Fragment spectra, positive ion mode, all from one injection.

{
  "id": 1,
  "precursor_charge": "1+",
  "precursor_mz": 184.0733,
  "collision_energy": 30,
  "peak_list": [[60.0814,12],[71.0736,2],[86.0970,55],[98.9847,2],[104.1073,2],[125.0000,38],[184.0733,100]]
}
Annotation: The ion is C5H15NO4P+. Possibly formed in the source.
Peak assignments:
  60.0814 C3H10N+ (loss of C2H5O4P)
  86.0970 C5H12N+ (loss of H3PO4)
  98.9847 H4O4P+ (loss of C5H11N)
  104.1073 C5H14NO+ (loss of HPO3)
  125.0000 C2H6O4P+ (loss of C3H9N)
  184.0733 precursor

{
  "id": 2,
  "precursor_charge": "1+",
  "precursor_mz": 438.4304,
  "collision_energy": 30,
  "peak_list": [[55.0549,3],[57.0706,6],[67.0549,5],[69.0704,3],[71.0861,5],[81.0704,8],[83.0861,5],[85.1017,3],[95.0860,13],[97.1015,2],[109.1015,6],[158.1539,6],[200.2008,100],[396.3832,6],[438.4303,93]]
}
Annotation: The ion is C28H56NO2+.
Peak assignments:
  57.0706 C4H9+
  67.0549 C5H7+
  71.0861 C5H11+
  81.0704 C6H9+
  83.0861 C6H11+
  95.0860 C7H11+
  109.1015 C8H13+
  158.1539 C9H20NO+
  200.2008 C12H26NO+
  438.4303 precursor

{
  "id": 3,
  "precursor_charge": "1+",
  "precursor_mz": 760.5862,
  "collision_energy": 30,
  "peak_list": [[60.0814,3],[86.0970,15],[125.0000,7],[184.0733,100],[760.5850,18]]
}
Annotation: Likely formula C42H82NO8P ([M+H]+, ion C42H83NO8P+).
Peak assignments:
  86.0970 C5H12N+
  125.0000 C2H6O4P+
  184.0733 C5H15NO4P+
  760.5850 precursor

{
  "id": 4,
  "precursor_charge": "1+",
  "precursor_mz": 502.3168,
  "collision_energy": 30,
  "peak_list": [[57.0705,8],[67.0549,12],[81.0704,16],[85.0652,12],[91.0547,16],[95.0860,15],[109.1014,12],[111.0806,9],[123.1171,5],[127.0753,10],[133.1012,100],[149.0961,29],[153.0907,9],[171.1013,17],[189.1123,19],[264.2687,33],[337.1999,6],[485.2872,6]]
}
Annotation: The ion is C29H44NO6+.
Peak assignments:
  57.0705 C4H9+
  67.0549 C5H7+
  81.0704 C6H9+
  85.0652 C5H9O+
  91.0547 C7H7+
  95.0860 C7H11+
  109.1014 C8H13+
  111.0806 C7H11O+
  123.1171 C9H15+
  127.0753 C7H11O2+
  133.1012 C10H13+
  149.0961 C10H13O+
  153.0907 C9H13O2+
  171.1013 C9H15O3+
  189.1123 C9H17O4+
  264.2687 C18H34N+

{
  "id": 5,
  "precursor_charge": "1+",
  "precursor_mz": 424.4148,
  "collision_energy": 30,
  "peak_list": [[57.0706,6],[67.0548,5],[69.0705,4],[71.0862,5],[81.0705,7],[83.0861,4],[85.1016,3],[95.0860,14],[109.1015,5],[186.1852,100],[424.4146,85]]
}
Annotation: The ion is C27H54NO2+.
Peak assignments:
  57.0706 C4H9+
  67.0548 C5H7+
  71.0862 C5H11+
  81.0705 C6H9+
  83.0861 C6H11+
  95.0860 C7H11+
  109.1015 C8H13+
  186.1852 C11H24NO+
  424.4146 precursor

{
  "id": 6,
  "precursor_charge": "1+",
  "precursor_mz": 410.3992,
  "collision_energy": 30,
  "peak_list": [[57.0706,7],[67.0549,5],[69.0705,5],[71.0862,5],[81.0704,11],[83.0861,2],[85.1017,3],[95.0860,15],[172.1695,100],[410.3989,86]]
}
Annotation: The ion is C26H52NO2+.
Peak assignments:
  57.0706 C4H9+
  67.0549 C5H7+
  69.0705 C5H9+
  71.0862 C5H11+
  81.0704 C6H9+
  95.0860 C7H11+
  172.1695 C10H22NO+
  410.3989 precursor

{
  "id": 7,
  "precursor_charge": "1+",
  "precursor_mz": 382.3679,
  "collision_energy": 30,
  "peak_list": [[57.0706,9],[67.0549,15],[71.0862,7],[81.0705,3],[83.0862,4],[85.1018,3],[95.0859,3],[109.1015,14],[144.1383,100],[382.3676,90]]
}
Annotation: The ion is C24H48NO2+.
Peak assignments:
  57.0706 C4H9+
  67.0549 C5H7+
  71.0862 C5H11+
  109.1015 C8H13+
  144.1383 C8H18NO+
  382.3676 precursor
Structure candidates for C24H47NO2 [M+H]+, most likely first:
  N-(8-oxooctyl)hexadecanamide, CCCCCCCCCCCCCCCC(=O)NCCCCCCCC=O 0.30
  something else 0.70

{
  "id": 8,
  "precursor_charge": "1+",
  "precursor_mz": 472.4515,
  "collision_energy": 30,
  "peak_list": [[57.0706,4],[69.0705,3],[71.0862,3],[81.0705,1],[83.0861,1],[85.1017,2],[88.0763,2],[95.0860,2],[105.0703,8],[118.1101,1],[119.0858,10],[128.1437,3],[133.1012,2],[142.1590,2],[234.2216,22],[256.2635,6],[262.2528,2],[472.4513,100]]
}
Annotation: Likely formula C32H57NO ([M+H]+, ion C32H58NO+).
Peak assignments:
  57.0706 C4H9+
  69.0705 C5H9+
  71.0862 C5H11+
  81.0705 C6H9+
  83.0861 C6H11+
  85.1017 C6H13+
  88.0763 C4H10NO+
  95.0860 C7H11+
  105.0703 C8H9+
  119.0858 C9H11+
  128.1437 C8H18N+
  133.1012 C10H13+
  142.1590 C9H20N+
  234.2216 C16H28N+
  256.2635 C16H34NO+
  472.4513 precursor
Structure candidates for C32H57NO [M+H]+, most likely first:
  CCCCCCCCCCCCCCCC(=O)NCCCCCCCCCCc1ccccc1 (in silico) 0.14
  something else 0.86

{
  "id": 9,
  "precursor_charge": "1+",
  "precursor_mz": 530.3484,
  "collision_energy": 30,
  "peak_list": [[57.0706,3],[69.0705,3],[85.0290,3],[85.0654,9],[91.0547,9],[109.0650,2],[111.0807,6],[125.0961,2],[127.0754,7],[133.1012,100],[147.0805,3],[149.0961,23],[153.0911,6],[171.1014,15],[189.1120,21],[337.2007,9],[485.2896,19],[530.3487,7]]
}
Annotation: Likely formula C31H44O6 ([M+NH4]+, ion C31H48NO6+). Likely class: Benzene and substituted derivatives.
Peak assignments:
  85.0654 C5H9O+
  91.0547 C7H7+
  111.0807 C7H11O+
  127.0754 C7H11O2+
  133.1012 C10H13+
  149.0961 C10H13O+
  153.0911 C9H13O2+
  171.1014 C9H15O3+
  189.1120 C9H17O4+
  530.3487 precursor

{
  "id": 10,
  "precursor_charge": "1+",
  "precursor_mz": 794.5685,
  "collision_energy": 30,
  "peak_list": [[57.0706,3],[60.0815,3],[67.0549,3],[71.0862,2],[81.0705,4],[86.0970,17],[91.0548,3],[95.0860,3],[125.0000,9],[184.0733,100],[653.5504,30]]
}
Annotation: The ion is C45H81NO8P+.
Peak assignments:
  86.0970 C5H12N+
  125.0000 C2H6O4P+
  184.0733 C5H15NO4P+

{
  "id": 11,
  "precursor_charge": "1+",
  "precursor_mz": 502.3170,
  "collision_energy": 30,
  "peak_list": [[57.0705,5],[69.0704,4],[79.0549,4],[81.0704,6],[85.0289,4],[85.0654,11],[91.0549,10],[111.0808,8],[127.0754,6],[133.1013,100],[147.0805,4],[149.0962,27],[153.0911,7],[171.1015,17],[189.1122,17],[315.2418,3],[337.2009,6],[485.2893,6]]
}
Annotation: [M+NH4]+ of C29H40O6; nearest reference CCCc1ccc(C2OC(C(O)CO)C3OC(c4ccc(CCC)cc4)OC(CCC)C3O2)cc1, or a close isomer.
Peak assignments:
  79.0549 C6H7+
  85.0654 C5H9O+
  91.0549 C7H7+
  133.1013 C10H13+
  147.0805 C10H11O+
  149.0962 C10H13O+
  153.0911 C9H13O2+
  171.1015 C9H15O3+
  189.1122 C9H17O4+

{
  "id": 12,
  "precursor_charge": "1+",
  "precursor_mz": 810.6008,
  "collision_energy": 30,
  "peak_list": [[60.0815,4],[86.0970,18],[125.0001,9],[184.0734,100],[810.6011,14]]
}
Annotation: Level 3: PC 38:4 | C46H84NO8P | [M+H]+.
Peak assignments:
  86.0970 C5H12N+
  125.0001 C2H6O4P+
  184.0734 C5H15NO4P+
  810.6011 precursor

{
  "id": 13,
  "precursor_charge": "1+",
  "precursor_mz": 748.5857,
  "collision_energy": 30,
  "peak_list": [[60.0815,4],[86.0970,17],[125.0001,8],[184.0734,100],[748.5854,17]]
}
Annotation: Lipid: PC 33:0 (C41H82NO8P, [M+H]+).
Peak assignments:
  86.0970 C5H12N+
  125.0001 C2H6O4P+
  184.0734 C5H15NO4P+
  748.5854 precursor

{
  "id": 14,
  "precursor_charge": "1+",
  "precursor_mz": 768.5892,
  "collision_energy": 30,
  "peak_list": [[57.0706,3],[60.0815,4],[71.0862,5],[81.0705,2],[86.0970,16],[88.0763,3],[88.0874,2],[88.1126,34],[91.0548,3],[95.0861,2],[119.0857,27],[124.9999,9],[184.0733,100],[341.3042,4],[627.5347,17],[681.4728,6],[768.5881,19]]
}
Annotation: Lipid: PC O-36:4 (C44H82NO7P, [M+H]+).
Peak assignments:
  71.0862 C5H11+
  86.0970 C5H12N+
  88.1126 C5H14N+
  119.0857 C9H11+
  124.9999 C2H6O4P+
  184.0733 C5H15NO4P+
  768.5881 precursor

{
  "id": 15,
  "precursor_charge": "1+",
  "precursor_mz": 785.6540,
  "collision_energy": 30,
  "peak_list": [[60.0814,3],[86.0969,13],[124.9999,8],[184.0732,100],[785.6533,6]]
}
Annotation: sphingomyelin; SM 40:2;O2; C45H89N2O6P; [M+H]+.
Peak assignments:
  86.0969 C5H12N+
  124.9999 C2H6O4P+
  184.0732 C5H15NO4P+
  785.6533 precursor

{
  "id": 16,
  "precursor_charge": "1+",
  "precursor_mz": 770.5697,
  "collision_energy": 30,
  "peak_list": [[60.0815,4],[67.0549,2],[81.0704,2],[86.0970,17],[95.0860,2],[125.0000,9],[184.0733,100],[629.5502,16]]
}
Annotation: The ion is C43H81NO8P+. Likely class: Glycerophospholipids.
Peak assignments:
  86.0970 C5H12N+
  125.0000 C2H6O4P+
  184.0733 C5H15NO4P+

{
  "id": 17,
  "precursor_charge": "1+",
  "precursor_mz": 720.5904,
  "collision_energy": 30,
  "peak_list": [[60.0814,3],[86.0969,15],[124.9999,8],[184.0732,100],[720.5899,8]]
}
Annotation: [M+H]+ of PC O-32:0, C40H82NO7P (rule-based lipid annotation).
Peak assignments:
  86.0969 C5H12N+
  124.9999 C2H6O4P+
  184.0732 C5H15NO4P+
  720.5899 precursor

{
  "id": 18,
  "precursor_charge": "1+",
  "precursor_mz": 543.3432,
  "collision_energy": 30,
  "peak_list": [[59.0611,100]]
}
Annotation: The ion is C31H47N2O6+. Another ion of the same compound would help confirm this.
Peak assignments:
  59.0611 C2H7N2+

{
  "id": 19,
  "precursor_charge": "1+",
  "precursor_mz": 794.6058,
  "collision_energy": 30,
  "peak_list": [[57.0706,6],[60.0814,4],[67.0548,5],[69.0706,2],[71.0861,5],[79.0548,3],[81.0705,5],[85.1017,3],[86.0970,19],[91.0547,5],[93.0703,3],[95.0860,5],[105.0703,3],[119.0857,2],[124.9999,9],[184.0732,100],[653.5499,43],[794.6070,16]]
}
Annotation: [M+H]+ of PC O-38:5, C46H84NO7P (rule-based lipid annotation).
Peak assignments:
  57.0706 C4H9+
  60.0814 C3H10N+
  67.0548 C5H7+
  71.0861 C5H11+
  81.0705 C6H9+
  86.0970 C5H12N+
  91.0547 C7H7+
  95.0860 C7H11+
  124.9999 C2H6O4P+
  184.0732 C5H15NO4P+
  653.5499 C36H78O7P+ (loss of C10H7N)
  794.6070 precursor

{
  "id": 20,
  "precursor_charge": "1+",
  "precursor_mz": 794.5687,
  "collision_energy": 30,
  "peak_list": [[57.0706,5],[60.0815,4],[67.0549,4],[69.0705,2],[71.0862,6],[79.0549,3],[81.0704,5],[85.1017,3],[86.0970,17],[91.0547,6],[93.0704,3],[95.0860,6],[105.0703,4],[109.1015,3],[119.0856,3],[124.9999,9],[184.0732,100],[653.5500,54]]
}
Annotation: The ion is C45H81NO8P+. Likely class: Glycerophospholipids.
Peak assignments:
  57.0706 C4H9+
  67.0549 C5H7+
  71.0862 C5H11+
  81.0704 C6H9+
  86.0970 C5H12N+
  91.0547 C7H7+
  95.0860 C7H11+
  124.9999 C2H6O4P+
  184.0732 C5H15NO4P+
